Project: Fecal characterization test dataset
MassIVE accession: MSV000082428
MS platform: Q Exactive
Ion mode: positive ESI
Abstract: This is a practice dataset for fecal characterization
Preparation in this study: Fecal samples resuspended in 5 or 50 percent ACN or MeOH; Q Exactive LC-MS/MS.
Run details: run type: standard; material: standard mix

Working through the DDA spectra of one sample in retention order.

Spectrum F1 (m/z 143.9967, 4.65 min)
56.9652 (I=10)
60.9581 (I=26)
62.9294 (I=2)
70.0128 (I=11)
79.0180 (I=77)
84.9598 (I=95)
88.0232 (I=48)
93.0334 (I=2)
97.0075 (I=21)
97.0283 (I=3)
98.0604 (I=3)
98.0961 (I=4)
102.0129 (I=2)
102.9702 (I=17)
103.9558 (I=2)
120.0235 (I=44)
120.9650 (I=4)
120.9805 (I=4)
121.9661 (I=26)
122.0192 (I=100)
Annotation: No annotation.

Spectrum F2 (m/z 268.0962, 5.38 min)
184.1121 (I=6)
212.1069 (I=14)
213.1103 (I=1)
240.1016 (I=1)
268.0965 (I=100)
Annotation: Composition C16H14NO3+; not identified further. Likely class: Coumarins and derivatives. Confidence 0.99.
Ranked candidates for C16H15NO4 [M+H-H2O]+: Coumarin 343, O=C(O)c1cc2cc3c4c(c2oc1=O)CCCN4CCC3: 30%; other: 70%
Fragment ions: 184.1121 C13H14N+ (loss of C3O3); 212.1069 C14H14NO+ (loss of C2O2); 240.1016 C15H14NO2+ (loss of CO); 268.0965 precursor

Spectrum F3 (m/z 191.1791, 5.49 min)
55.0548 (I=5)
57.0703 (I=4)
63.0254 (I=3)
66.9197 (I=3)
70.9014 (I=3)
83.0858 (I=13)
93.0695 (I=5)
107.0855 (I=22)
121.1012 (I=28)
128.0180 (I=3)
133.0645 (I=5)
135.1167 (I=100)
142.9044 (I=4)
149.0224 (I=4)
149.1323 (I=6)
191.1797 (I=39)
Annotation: Composition C14H23+; not identified further. Confidence 1.00.
Fragment ions: 55.0548 C4H7+; 83.0858 C6H11+; 93.0695 C7H9+ (loss of C7H14); 107.0855 C8H11+ (loss of C6H12); 121.1012 C9H13+ (loss of C5H10); 135.1167 C10H15+ (loss of C4H8); 149.1323 C11H17+ (loss of C3H6); 191.1797 precursor

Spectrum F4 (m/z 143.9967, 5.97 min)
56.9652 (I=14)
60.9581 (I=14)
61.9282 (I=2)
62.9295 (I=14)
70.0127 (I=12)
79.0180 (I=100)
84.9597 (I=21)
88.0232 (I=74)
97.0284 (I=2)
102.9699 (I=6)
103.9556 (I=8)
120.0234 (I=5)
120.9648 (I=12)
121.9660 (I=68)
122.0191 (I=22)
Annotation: Not annotated.

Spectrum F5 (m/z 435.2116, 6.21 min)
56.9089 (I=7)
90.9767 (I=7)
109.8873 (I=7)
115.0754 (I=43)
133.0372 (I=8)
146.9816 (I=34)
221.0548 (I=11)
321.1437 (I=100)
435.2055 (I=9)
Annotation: Ion C18H37NaO8P+, likely [M+Na]+ of C18H37O8P; structure open. Likely class: Organic phosphoric acids and derivatives. Confidence 0.97.
Ranked candidates for C18H37O8P [M+Na]+: bis(2-butoxyethyl) 2-(4-oxobutoxy)ethyl phosphate, CCCCOCCOP(=O)(OCCOCCCC)OCCOCCCC=O: 11%; CCCCOCCOP(=O)(OCCOCCCC)OCCOC(=O)CCC (in silico): 8%; CCCCOCCOP(=O)(OCCOCCCC)OCCOC(=O)C(C)C (in silico): 3%; other: 78%
Fragment ions: 115.0754 C6H11O2+; 146.9816 C2H5NaO4P+; 221.0548 C6H15NaO5P+; 321.1437 C12H27NaO6P+

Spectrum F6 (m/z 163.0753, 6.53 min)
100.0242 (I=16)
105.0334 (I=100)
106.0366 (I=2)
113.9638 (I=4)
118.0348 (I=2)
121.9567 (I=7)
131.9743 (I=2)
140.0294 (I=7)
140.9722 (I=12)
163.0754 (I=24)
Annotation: Composition C10H11O2+; not identified further. Confidence 0.98.
Ranked candidates: Benzoylacetone, CC(=O)CC(=O)c1ccccc1 as [M+H]+: 30%; Allyl benzoate, C=CCOC(=O)c1ccccc1 as [M+H]+: 7%; 3-hydroxypropyl benzoate, O=C(OCCCO)c1ccccc1 as [M+H-H2O]+: 5%; 2-hydroxypropyl benzoate, CC(O)COC(=O)c1ccccc1 as [M+H-H2O]+: 4%; other: 54%
Fragment ions: 105.0334 C7H5O+ (loss of C3H6O); 163.0754 precursor

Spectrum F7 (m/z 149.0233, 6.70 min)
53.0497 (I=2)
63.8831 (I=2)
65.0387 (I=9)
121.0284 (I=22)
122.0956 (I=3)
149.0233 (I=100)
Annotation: Composition C8H5O3+; not identified further. Confidence 1.00.
Fragment ions: 65.0387 C5H5+ (loss of C3O3); 121.0284 C7H5O2+ (loss of CO); 149.0233 precursor

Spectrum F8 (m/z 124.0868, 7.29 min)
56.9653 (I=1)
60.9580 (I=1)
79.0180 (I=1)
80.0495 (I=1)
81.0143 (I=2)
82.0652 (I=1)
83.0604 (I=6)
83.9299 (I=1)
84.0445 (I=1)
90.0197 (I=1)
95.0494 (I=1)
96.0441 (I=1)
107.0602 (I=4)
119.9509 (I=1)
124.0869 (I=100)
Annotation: Composition C6H10N3+; not identified further. Likely class: Diazines. Confidence 1.00.
Fragment ions: 80.0495 C5H6N+ (loss of CH4N2); 82.0652 C5H8N+ (loss of CH2N2); 83.0604 C4H7N2+ (loss of C2H3N); 107.0602 C6H7N2+ (loss of NH3); 124.0869 precursor

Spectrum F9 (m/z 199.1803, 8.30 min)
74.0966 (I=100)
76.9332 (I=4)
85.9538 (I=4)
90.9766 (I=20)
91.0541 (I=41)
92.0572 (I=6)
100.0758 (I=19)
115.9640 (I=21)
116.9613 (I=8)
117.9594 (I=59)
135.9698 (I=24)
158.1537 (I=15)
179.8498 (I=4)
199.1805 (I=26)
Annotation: Ion C11H23N2O+, likely [M+H]+ of C11H22N2O; structure open. Likely class: Organic carbonic acids and derivatives. Confidence 0.94.
Ranked candidates for C11H22N2O [M+H]+: 3-cyclohexyl-1,1-diethylurea, CCN(CC)C(=O)NC1CCCCC1: 38%; other: 62%
Fragment ions: 74.0966 C4H12N+; 91.0541 C7H7+; 100.0758 C5H10NO+ (loss of C6H13N); 158.1537 C9H20NO+ (loss of C2H3N); 199.1805 precursor

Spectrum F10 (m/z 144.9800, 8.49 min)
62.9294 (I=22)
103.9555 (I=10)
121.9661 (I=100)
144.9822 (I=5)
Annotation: Unassigned.

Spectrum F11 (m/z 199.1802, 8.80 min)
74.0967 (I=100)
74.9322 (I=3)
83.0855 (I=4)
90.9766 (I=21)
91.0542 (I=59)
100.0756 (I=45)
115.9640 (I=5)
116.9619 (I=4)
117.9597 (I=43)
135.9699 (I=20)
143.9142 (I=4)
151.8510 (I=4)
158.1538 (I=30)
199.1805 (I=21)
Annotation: Ion C11H23N2O+, likely [M+H]+ of C11H22N2O; structure open. Likely class: Organic carbonic acids and derivatives. Confidence 0.95.
Ranked candidates for C11H22N2O [M+H]+: 3-cyclohexyl-1,1-diethylurea, CCN(CC)C(=O)NC1CCCCC1: 38%; other: 62%
Fragment ions: 74.0967 C4H12N+; 83.0855 C6H11+; 91.0542 C7H7+; 100.0756 C5H10NO+ (loss of C6H13N); 158.1538 C9H20NO+ (loss of C2H3N); 199.1805 precursor

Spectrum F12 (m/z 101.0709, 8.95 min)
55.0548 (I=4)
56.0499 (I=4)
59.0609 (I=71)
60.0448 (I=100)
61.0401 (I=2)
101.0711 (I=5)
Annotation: Tentative composition C4H9N2O+. Confidence 0.88.
Fragment ions: 56.0499 C3H6N+ (loss of CH3NO); 59.0609 C2H7N2+ (loss of C2H2O); 60.0448 C2H6NO+ (loss of C2H3N); 101.0711 precursor

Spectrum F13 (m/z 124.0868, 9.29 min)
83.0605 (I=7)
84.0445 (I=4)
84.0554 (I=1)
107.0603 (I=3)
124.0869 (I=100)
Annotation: Composition C6H10N3+; not identified further. Likely class: Diazines. Confidence 1.00.
Fragment ions: 83.0605 C4H7N2+ (loss of C2H3N); 84.0554 C3H6N3+ (loss of C3H4); 107.0603 C6H7N2+ (loss of NH3); 124.0869 precursor

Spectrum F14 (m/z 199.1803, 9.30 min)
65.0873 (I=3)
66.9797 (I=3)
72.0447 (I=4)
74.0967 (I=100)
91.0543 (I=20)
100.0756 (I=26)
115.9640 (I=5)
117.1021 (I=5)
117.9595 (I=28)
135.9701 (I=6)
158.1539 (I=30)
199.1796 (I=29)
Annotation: Ion C11H23N2O+, likely [M+H]+ of C11H22N2O; structure open. Likely class: Organic carbonic acids and derivatives. Confidence 0.95.
Ranked candidates for C11H22N2O [M+H]+: 3-cyclohexyl-1,1-diethylurea, CCN(CC)C(=O)NC1CCCCC1: 38%; other: 62%
Fragment ions: 72.0447 C3H6NO+; 74.0967 C4H12N+; 91.0543 C7H7+; 100.0756 C5H10NO+ (loss of C6H13N); 117.1021 C5H13N2O+ (loss of C6H10); 158.1539 C9H20NO+ (loss of C2H3N); 199.1796 precursor

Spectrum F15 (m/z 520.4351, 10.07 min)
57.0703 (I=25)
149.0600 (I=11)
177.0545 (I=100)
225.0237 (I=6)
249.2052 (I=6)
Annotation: Composition C32H58NO4+; not identified further. Likely class: Cinnamic acids and derivatives. Confidence 0.99.
Ranked candidates for C32H54O4 [M+NH4]+: Docosyl trans-ferulate, CCCCCCCCCCCCCCCCCCCCCCOC(=O)C=Cc1ccc(O)c(OC)c1: 22%; other: 78%
Fragment ions: 57.0703 C4H9+; 149.0600 C9H9O2+; 177.0545 C10H9O3+; 249.2052 C13H29O4+

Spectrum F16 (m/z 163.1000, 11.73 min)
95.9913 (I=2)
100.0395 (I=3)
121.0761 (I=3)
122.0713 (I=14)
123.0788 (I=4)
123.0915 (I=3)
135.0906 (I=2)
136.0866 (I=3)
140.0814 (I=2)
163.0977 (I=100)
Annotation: Composition C8H11N4+; not identified further. Confidence 0.92.
Fragment ions: 121.0761 C7H9N2+ (loss of CH2N2); 122.0713 C6H8N3+ (loss of C2H3N); 123.0788 C6H9N3+•; 123.0915 C7H11N2+ (loss of CN2); 136.0866 C7H10N3+ (loss of HCN); 163.0977 precursor

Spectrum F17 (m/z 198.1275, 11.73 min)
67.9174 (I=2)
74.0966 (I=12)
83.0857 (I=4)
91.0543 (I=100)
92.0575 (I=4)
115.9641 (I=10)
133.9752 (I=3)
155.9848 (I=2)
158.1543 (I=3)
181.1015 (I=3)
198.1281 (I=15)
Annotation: Composition C14H16N+; not identified further. Likely class: Benzene and substituted derivatives. Confidence 1.00.
Fragment ions: 91.0543 C7H7+; 198.1281 precursor

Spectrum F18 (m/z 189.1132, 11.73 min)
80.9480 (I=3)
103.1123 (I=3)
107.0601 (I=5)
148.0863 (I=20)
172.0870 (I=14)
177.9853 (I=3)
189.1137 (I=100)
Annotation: Composition C10H13N4+; not identified further. May be an in-source fragment. Confidence 1.00.
Fragment ions: 107.0601 C6H7N2+ (loss of C4H6N2); 148.0863 C8H10N3+ (loss of C2H3N); 172.0870 C10H10N3+ (loss of NH3); 189.1137 precursor

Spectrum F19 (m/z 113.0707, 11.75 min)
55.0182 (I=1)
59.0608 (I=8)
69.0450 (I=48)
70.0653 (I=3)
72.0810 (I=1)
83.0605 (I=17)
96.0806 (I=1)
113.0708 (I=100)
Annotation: Composition C5H9N2O+; not identified further. Likely class: Azoles. Confidence 1.00.
Fragment ions: 59.0608 C2H7N2+ (loss of C3H2O); 69.0450 C3H5N2+ (loss of C2H4O); 70.0653 C4H8N+ (loss of HNCO); 83.0605 C4H7N2+ (loss of CH2O); 113.0708 precursor

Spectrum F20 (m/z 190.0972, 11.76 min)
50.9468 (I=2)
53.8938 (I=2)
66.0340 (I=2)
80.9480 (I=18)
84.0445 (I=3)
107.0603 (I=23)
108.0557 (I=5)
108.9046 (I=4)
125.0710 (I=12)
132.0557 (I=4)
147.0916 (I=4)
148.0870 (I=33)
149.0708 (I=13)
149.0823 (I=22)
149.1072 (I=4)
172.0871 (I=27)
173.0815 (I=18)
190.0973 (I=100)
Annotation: Composition C10H12N3O+; not identified further. Confidence 1.00.
Fragment ions: 66.0340 C4H4N+; 84.0445 C4H6NO+; 107.0603 C6H7N2+ (loss of C4H5NO); 108.0557 C5H6N3+ (loss of C5H6O); 125.0710 C6H9N2O+ (loss of C4H3N); 132.0557 C7H6N3+ (loss of C3H6O); 147.0916 C9H11N2+ (loss of HNCO); 148.0870 C8H10N3+ (loss of C2H2O); 149.0708 C8H9N2O+ (loss of C2H3N); 172.0871 C10H10N3+ (loss of H2O); 190.0973 precursor

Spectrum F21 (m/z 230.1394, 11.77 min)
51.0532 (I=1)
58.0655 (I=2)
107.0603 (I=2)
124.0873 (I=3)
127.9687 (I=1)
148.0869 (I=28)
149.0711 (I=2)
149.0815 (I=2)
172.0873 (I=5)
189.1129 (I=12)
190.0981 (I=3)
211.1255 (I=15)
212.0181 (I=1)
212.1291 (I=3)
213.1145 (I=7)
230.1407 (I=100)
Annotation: Composition C12H16N5+; not identified further. Likely class: Diazines. Confidence 0.99.
Fragment ions: 58.0655 C3H8N+; 107.0603 C6H7N2+; 124.0873 C6H10N3+; 148.0869 C8H10N3+ (loss of C4H6N2); 149.0815 C7H9N4+ (loss of C5H7N); 172.0873 C10H10N3+ (loss of C2H6N2); 189.1129 C10H13N4+ (loss of C2H3N); 230.1407 precursor

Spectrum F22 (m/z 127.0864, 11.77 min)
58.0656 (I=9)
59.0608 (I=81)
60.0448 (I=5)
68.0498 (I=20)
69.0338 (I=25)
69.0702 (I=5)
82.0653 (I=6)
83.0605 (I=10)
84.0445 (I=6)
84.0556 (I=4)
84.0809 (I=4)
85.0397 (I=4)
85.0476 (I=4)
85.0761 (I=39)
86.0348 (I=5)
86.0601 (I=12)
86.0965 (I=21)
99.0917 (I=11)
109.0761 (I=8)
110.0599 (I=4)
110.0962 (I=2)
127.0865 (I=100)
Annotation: Composition C6H11N2O+; not identified further. Confidence 1.00.
Fragment ions: 58.0656 C3H8N+ (loss of C3H3NO); 59.0608 C2H7N2+ (loss of C4H4O); 60.0448 C2H6NO+ (loss of C4H5N); 68.0498 C4H6N+ (loss of C2H5NO); 69.0338 C4H5O+ (loss of C2H6N2); 69.0702 C5H9+ (loss of CH2N2O); 82.0653 C5H8N+ (loss of CH3NO); 83.0605 C4H7N2+ (loss of C2H4O); 84.0445 C4H6NO+ (loss of C2H5N); 84.0809 C5H10N+ (loss of HNCO); 85.0397 C3H5N2O+ (loss of C3H6); 85.0761 C4H9N2+ (loss of C2H2O); 86.0601 C4H8NO+ (loss of C2H3N); 99.0917 C5H11N2+ (loss of CO); 109.0761 C6H9N2+ (loss of H2O); 110.0599 C6H8NO+ (loss of NH3); 127.0865 precursor

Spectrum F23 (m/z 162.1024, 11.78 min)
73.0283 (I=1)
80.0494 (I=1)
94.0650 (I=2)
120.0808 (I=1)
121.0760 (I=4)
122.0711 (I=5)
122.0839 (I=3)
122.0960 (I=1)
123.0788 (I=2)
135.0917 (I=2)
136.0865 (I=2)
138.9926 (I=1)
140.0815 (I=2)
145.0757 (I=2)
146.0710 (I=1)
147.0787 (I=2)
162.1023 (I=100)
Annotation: Composition C9H12N3+; not identified further. Confidence 1.00.
Fragment ions: 80.0494 C5H6N+ (loss of C4H6N2); 94.0650 C6H8N+ (loss of C3H4N2); 120.0808 C8H10N+ (loss of CH2N2); 121.0760 C7H9N2+ (loss of C2H3N); 122.0711 C6H8N3+ (loss of C3H4); 122.0839 C7H10N2+•; 122.0960 C8H12N+ (loss of CN2); 123.0788 C6H9N3+•; 135.0917 C8H11N2+ (loss of HCN); 136.0865 C7H10N3+ (loss of C2H2); 145.0757 C9H9N2+ (loss of NH3); 146.0710 C8H8N3+ (loss of CH4); 147.0787 C8H9N3+•; 162.1023 precursor

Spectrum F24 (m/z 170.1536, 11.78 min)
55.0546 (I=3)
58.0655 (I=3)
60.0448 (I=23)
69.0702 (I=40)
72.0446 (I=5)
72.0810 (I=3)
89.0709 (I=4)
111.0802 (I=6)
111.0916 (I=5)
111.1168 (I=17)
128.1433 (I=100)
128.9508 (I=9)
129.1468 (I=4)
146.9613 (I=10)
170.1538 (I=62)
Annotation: Composition C10H20NO+; not identified further. Confidence 1.00.
Fragment ions: 60.0448 C2H6NO+; 69.0702 C5H9+; 72.0446 C3H6NO+ (loss of C7H14); 111.0802 C7H11O+ (loss of C3H9N); 111.1168 C8H15+ (loss of C2H5NO); 128.1433 C8H18N+ (loss of C2H2O); 170.1538 precursor

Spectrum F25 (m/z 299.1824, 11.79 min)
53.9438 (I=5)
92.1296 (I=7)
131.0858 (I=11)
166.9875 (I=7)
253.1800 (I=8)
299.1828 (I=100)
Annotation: Unknown.

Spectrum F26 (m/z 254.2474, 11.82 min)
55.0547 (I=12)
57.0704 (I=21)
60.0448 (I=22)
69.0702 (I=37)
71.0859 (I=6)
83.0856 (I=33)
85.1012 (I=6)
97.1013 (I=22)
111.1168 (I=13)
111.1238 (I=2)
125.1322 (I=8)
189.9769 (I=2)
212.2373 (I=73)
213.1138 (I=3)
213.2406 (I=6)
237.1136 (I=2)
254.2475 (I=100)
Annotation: Composition C16H32NO+; not identified further. Confidence 1.00.
Fragment ions: 55.0547 C4H7+; 57.0704 C4H9+; 60.0448 C2H6NO+; 69.0702 C5H9+; 71.0859 C5H11+; 83.0856 C6H11+; 85.1012 C6H13+; 97.1013 C7H13+; 111.1168 C8H15+; 125.1322 C9H17+; 212.2373 C14H30N+ (loss of C2H2O); 254.2475 precursor

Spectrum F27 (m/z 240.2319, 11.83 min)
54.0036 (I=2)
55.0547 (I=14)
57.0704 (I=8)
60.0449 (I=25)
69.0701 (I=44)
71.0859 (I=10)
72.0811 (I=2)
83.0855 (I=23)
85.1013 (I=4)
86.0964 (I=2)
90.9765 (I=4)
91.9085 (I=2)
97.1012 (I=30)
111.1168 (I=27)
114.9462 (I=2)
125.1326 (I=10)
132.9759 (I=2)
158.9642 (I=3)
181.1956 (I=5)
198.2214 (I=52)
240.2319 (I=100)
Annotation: Composition C15H30NO+; not identified further. Confidence 1.00.
Fragment ions: 55.0547 C4H7+; 57.0704 C4H9+; 60.0449 C2H6NO+; 69.0701 C5H9+; 71.0859 C5H11+; 72.0811 C4H10N+; 83.0855 C6H11+; 85.1013 C6H13+; 86.0964 C5H12N+; 97.1012 C7H13+; 111.1168 C8H15+; 125.1326 C9H17+; 181.1956 C13H25+ (loss of C2H5NO); 198.2214 C13H28N+ (loss of C2H2O); 240.2319 precursor
